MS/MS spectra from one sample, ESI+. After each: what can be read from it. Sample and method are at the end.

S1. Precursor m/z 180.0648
180.065	100	C9H10NO3+ precursor
94.065	91	C6H8N+
138.054	27	C7H8NO2+
136.075	21	C8H10NO+
162.054	10	C9H8NO2+
43.018	7	C2H3O+
170.994	6
124.049	4
120.043	4	C7H6NO+
Annotation: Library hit: 4-Acetamidobenzoic acid; C9H9NO3; [M+H]+; CC(=O)Nc1ccc(C(=O)O)cc1. Compound class: Benzene and substituted derivatives. RT 146 s.

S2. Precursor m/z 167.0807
121.076	100	C7H9N2+
42.033	69	C2H4N+
107.060	57	C6H7N2+
80.050	51	C5H6N+
55.055	43	C4H7+
93.044	36	C5H5N2+
108.068	36	C6H8N2+•
53.038	31	C4H5+
40.969	30
77.039	26	C6H5+
97.077	20	C5H9N2+
61.947	16
68.050	14	C4H6N+
43.018	14	C2H3O+
41.038	13	C3H5+
84.960	12
56.050	12	C3H6N+
67.042	11
Annotation: Likely formula C8H10N2O2 ([M+H]+, ion C8H11N2O2+). RT 133 s.

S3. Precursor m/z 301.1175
167.060	100	C11H7N2+
211.086	67	C13H11N2O+
193.076	22	C13H9N2+
169.076	19	C11H9N2+
206.085	16
235.086	15	C15H11N2O+
168.066	9
140.048	7
208.103	6
43.055	5	C3H7+
207.088	5
132.082	4
79.055	4	C6H7+
239.085	4
41.038	4	C3H5+
218.087	4
Annotation: Likely formula C16H16N2O4 ([M+H]+, ion C16H17N2O4+). Likely class: Harmala alkaloids. RT 169 s.
Structure candidates for C16H16N2O4 [M+H]+, most likely first: 3,4,5-trihydroxy-1-(9H-pyrido[3,4-b]indol-1-yl)pentan-1-one, O=C(CC(O)C(O)CO)c1nccc2c1[nH]c1ccccc12 (51%) | none of these (49%)

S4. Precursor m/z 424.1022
134.060	100	C8H8NO+
189.053	91	C11H9O3+
322.107	86	C19H16NO4+
161.060	75	C10H9O2+
217.050	74	C12H9O4+
350.101	64	C20H16NO5+
294.113	61	C18H16NO3+
254.082	47	C15H12NO3+
67.018	43	C4H3O+
338.066	38	C18H12NO6+
306.113	37	C19H16NO3+
201.055	35	C12H9O3+
173.060	30	C11H9O2+
378.096	22	C21H16NO6+
282.078	20
362.099	15
145.063	12	C10H9O+
229.051	12
Annotation: Likely formula C22H17NO8 ([M+H]+, ion C22H18NO8+). RT 145 s.

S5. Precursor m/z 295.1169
277.107	100	C15H17O5+
259.096	59	C15H15O4+
175.040	28
99.080	23	C6H11O+
241.085	14	C15H13O3+
231.102	11	C14H15O3+
81.070	11	C6H9+
85.064	11	C5H9O+
71.049	9	C4H7O+
189.054	9	C11H9O3+
203.034	9
191.105	6	C12H15O2+
163.039	6	C9H7O3+
217.049	6	C12H9O4+
71.009	5
163.113	4
249.112	4	C14H17O4+
215.070	4	C13H11O3+
Annotation: Likely formula C15H18O6 ([M+H]+, ion C15H19O6+). RT 187 s.

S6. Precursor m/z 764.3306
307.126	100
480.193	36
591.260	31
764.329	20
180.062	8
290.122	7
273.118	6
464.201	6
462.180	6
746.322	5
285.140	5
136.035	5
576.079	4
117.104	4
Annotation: Not annotated. RT 196 s.

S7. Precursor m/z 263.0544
85.029	100	C4H5O2+
179.033	95	C9H7O4+
151.038	94	C8H7O3+
43.018	54	C2H3O+
123.043	26	C7H7O2+
205.014	19
91.054	15	C7H7+
193.049	11	C10H9O4+
165.054	11	C9H9O3+
221.046	8
147.043	8	C9H7O2+
121.066	8
187.032	6
70.028	5
149.060	5	C9H9O2+
173.084	5
Annotation: Ion formula probably C13H11O6+. RT 148 s.

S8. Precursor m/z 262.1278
71.049	100	C4H7O+
113.060	88	C6H9O2+
104.070	57	C4H10NO2+
150.077	48	C5H12NO4+
86.059	40	C4H8NO+
67.054	31	C5H7+
95.049	25	C6H7O+
69.034	20	C4H5O+
100.076	18	C5H10NO+
128.072	15
102.052	12
85.064	11	C5H9O+
78.034	9	C5H4N+
56.049	9	C3H6N+
44.049	9	C2H6N+
99.044	8	C5H7O2+
132.064	8
244.118	8	C11H18NO5+
Annotation: Likely formula C11H19NO6 ([M+H]+, ion C11H20NO6+). RT 116 s.
Structure candidates for C11H19NO6 [M+H]+, most likely first: CC(=CC(=O)N(O)CCCC(O)C(=O)O)CCO (in silico) (16%) | none of these (84%)

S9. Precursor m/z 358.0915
340.082	100	C18H14NO6+
312.085	82	C17H14NO5+
180.066	28	C9H10NO3+
44.049	24	C2H6N+
358.095	22	C18H16NO7+ precursor
315.090	18
269.043	15	C15H9O5+
330.097	15	C17H16NO6+
152.069	14
241.053	12
302.100	12	C16H16NO5+
243.064	11	C14H11O4+
122.060	11	C7H8NO+
297.072	10
126.053	10
287.053	10	C15H11O6+
243.102	10	C15H15O3+
166.050	9	C8H8NO3+
Annotation: Likely formula C18H15NO7 ([M+H]+, ion C18H16NO7+). RT 197 s.

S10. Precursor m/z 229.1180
141.101	100	C7H13N2O+
86.097	35	C5H12N+
113.034	35	C4H5N2O2+
85.039	24	C3H5N2O+
155.116	22
113.107	19	C6H13N2+
70.066	18	C4H8N+
69.069	16	C5H9+
57.069	15	C4H9+
72.080	12	C4H10N+
44.049	12	C2H6N+
115.053	11	C9H7+
138.091	11	C8H12NO+
96.081	10	C6H10N+
129.056	9
97.066	9
169.097	8	C8H13N2O2+
116.072	8
Annotation: Likely formula C10H16N2O4 ([M+H]+, ion C10H17N2O4+). RT 127 s.
Structure candidates for C10H16N2O4 [M+H]+, most likely first: 2-(5-butan-2-yl-3,6-dioxopiperazin-2-yl)acetic acid, CCC(C)C1NC(=O)C(CC(=O)O)NC1=O (in silico) (10%) | CC(C)CC1NC(=O)C(CC(=O)O)NC1=O (9%) | none of these (81%)

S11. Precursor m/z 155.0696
81.070	100	C6H9+
85.065	82	C5H9O+
79.054	72	C6H7+
67.053	37	C5H7+
43.018	31	C2H3O+
109.065	18	C7H9O+
41.038	18	C3H5+
55.053	17	C4H7+
71.049	13	C4H7O+
65.039	8	C5H5+
77.039	7	C6H5+
72.936	5
66.046	5
57.032	5
Annotation: Composition C8H11O3+; not identified further. RT 167 s.

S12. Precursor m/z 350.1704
290.149	100	C15H20N3O3+
332.161	50	C17H22N3O4+
260.139	19	C14H18N3O2+
244.145	13	C14H18N3O+
286.155	12	C16H20N3O2+
314.151	12	C17H20N3O3+
304.163	11	C16H22N3O3+
350.175	9
320.159	8	C16H22N3O4+
274.154	7	C15H20N3O2+
74.023	6	C2H4NO2+
248.140	6
178.086	5	C10H12NO2+
272.140	4	C15H18N3O2+
302.147	4
Annotation: Likely formula C17H23N3O5 ([M+H]+, ion C17H24N3O5+). RT 163 s.

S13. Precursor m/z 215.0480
169.061	100	C7H9N2O3+
215.048	20	C8H11N2O3S+ precursor
125.071	14	C6H9N2O+
Annotation: Ion formula probably C8H11N2O3S+. RT 118 s.

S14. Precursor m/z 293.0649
229.049	100	C13H9O4+
257.044	30	C14H9O5+
201.054	28	C12H9O3+
173.059	26	C11H9O2+
117.069	4	C9H9+
219.066	4	C12H11O4+
145.065	4	C10H9O+
219.160	4
Annotation: Likely formula C14H12O7 ([M+H]+, ion C14H13O7+). RT 119 s.

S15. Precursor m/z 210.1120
96.044	100	C5H6NO+
210.112	32	C11H16NO3+ precursor
69.069	20	C5H9+
44.049	13	C2H6N+
73.063	9
110.061	8	C6H8NO+
43.018	8	C2H3O+
164.075	8
110.071	7
70.957	7
164.110	5
105.035	5
132.081	5	C9H10N+
124.076	4	C7H10NO+
Annotation: Ion formula probably C11H16NO3+. RT 130 s.
Structure candidates for C11H15NO3 [M+H]+, most likely first: 6-(4-oxo-1-pyridinyl)hexanoic acid, O=C(O)CCCCCn1ccc(=O)cc1 (11%) | 6-pyridin-3-yloxyhexanoic acid, O=C(O)CCCCCOc1cccnc1 (5%) | none of these (84%)

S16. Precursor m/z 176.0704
104.049	100	C7H6N+
133.053	82	C8H7NO+•
105.057	15	C7H7N+•
78.046	14	C6H6+•
77.039	9	C6H5+
105.034	9	C7H5O+
161.047	9
132.044	7	C8H6NO+
Annotation: Likely formula C10H9NO2 ([M+H]+, ion C10H10NO2+). RT 136 s.

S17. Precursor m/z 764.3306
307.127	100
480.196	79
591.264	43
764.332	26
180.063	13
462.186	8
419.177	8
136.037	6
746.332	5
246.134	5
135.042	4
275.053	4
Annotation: Unassigned. RT 199 s.

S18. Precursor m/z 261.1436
100.076	100	C5H10NO+
261.143	15	C11H21N2O5+ precursor
120.065	10	C4H10NO3+
142.087	9	C7H12NO2+
113.060	6	C6H9O2+
150.074	6
114.063	5
215.138	5	C10H19N2O3+
84.044	5	C4H6NO+
Annotation: Likely formula C11H20N2O5 ([M+H]+, ion C11H21N2O5+). RT 114 s.
Structure candidates for C11H20N2O5 [M+H]+, most likely first: CC(=O)NCCCCC(=O)NC(C(=O)O)C(C)O (in silico) (21%) | none of these (79%)

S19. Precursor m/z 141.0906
85.064	100	C5H9O+
95.085	70	C7H11+
43.017	62	C2H3O+
123.081	21	C8H11O+
113.096	15	C7H13O+
141.090	14	C8H13O2+ precursor
93.070	12	C7H9+
57.035	6
55.055	5
84.021	5
67.054	4	C5H7+
Annotation: Composition C8H13O2+; not identified further. RT 171 s.

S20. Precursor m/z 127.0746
85.065	100	C5H9O+
81.070	37	C6H9+
67.054	17	C5H7+
109.065	14	C7H9O+
79.055	11
43.017	10	C2H3O+
127.074	8	C7H11O2+ precursor
124.990	7
83.014	5
55.933	4
Annotation: Composition C7H11O2+; not identified further. RT 157 s.

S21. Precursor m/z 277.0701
259.060	100	C14H11O5+
231.065	73	C13H11O4+
175.076	59	C11H11O2+
203.070	47	C12H11O3+
213.054	24	C13H9O3+
191.033	17
147.080	11	C10H11O+
135.042	10
151.039	9
185.057	9
157.064	8	C11H9O+
131.085	7	C10H11+
129.069	7	C10H9+
142.064	6
241.050	6
159.080	5	C11H11O+
43.018	5
187.074	4	C12H11O2+
Annotation: Level 3: related to the [M+H]+ ion of alternarian acid, COc1cc(O)c(C(=O)O)c(-c2c(C)cc(C(=O)O)oc2=O)c1, with -CO2 (-43.9898 Da). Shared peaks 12, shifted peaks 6. That gives C14H12O6 ([M+H]+). The scaffold is a hypothesis. RT 144 s.

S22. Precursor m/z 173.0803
85.064	100	C5H9O+
81.070	31	C6H9+
109.064	21	C7H9O+
43.018	19	C2H3O+
113.059	7	C6H9O2+
67.054	7	C5H7+
79.054	5	C6H7+
95.049	4	C6H7O+
127.076	4	C7H11O2+
Annotation: Likely formula C8H12O4 ([M+H]+, ion C8H13O4+). RT 160 s.

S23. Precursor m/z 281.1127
120.081	100	C8H10N+
166.086	22	C9H12NO2+
70.029	16	C3H4NO+
74.023	16
195.111	5
46.028	5	CH4NO+
44.049	5
235.109	5	C12H15N2O3+
Annotation: [M+H]+ of C13H16N2O5. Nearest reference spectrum Asp-Phe, NC(CC(=O)O)C(O)=NC(Cc1ccccc1)C(=O)O; the fit is partial, so an isomer is as likely. RT 125 s.

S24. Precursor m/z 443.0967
381.060	100	C20H13O8+
341.029	93	C17H9O8+
69.034	75	C4H5O+
315.051	57	C16H11O7+
287.056	50	C15H11O6+
371.078	43	C19H15O8+
311.054	40	C17H11O6+
357.059	37	C18H13O8+
425.084	32	C22H17O9+
329.062	31
313.034	30	C16H9O7+
353.067	27
285.040	24	C15H9O6+
397.092	20	C21H17O8+
235.059	18	C12H11O5+
43.016	14
163.076	13	C10H11O2+
407.071	13
Annotation: Likely formula C22H18O10 ([M+H]+, ion C22H19O10+). RT 186 s.

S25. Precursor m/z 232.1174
120.066	100	C4H10NO3+
113.060	82	C6H9O2+
102.055	55	C4H8NO2+
95.049	10	C6H7O+
232.117	9	C10H18NO5+ precursor
87.044	7	C4H7O2+
Annotation: Likely formula C10H17NO5 ([M+H]+, ion C10H18NO5+). RT 131 s.
Structure candidates for C10H17NO5 [M+H]+, most likely first: CC(=CC(=O)N(O)CCCC(=O)O)CCO (in silico) (21%) | none of these (79%)

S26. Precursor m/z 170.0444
108.045	100	C6H6NO+
68.013	92	C3H2NO+
53.038	19	C4H5+
152.034	16	C7H6NO3+
80.050	11	C5H6N+
109.054	8
97.940	6
66.945	4
Annotation: Likely formula C7H7NO4 ([M+H]+, ion C7H8NO4+). RT 138 s.

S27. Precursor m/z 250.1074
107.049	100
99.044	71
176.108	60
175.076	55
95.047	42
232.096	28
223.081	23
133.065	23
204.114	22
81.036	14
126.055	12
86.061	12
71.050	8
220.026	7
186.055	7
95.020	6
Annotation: No confident match or formula. RT 166 s.

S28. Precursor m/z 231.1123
201.065	100	C11H9N2O2+
79.054	35	C6H7+
103.053	29	C8H7+
77.039	14	C6H5+
215.082	12	C12H11N2O2+
83.061	9	C4H7N2+
200.057	8
173.071	7	C10H9N2O+
155.060	7	C10H7N2+
101.039	7	C8H5+
118.064	5	C8H8N+
199.049	5
105.035	4
171.090	4
Annotation: Likely formula C13H14N2O2 ([M+H]+, ion C13H15N2O2+). RT 154 s.

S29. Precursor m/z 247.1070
156.081	100	C11H10N+
144.081	14	C10H10N+
184.075	14	C12H10NO+
129.070	13	C10H9+
130.065	9	C9H8N+
160.075	9	C10H10NO+
146.060	8	C9H8NO+
174.091	8	C11H12NO+
170.062	8
212.072	7
74.023	7	C2H4NO2+
132.079	6
202.090	5
173.085	4
Annotation: Likely formula C13H14N2O3 ([M+H]+, ion C13H15N2O3+). RT 149 s.
Structure candidates for C13H14N2O3 [M+H]+, most likely first: O=C(O)C1Cc2c([nH]c3ccccc23)C(CO)N1 (38%) | 3-(2-acetyl-1H-indol-3-yl)-2-aminopropanoic acid, CC(=O)c1[nH]c2ccccc2c1CC(N)C(=O)O (4%) | 3-(3-acetylindol-3-yl)-2-aminopropanoic acid, CC(=O)C1(CC(N)C(=O)O)C=Nc2ccccc21 (3%) | none of these (55%)

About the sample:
Species: Penicillium atrosanguineum
Acquired on: 6545 Q-TOF LC/MS
Preparation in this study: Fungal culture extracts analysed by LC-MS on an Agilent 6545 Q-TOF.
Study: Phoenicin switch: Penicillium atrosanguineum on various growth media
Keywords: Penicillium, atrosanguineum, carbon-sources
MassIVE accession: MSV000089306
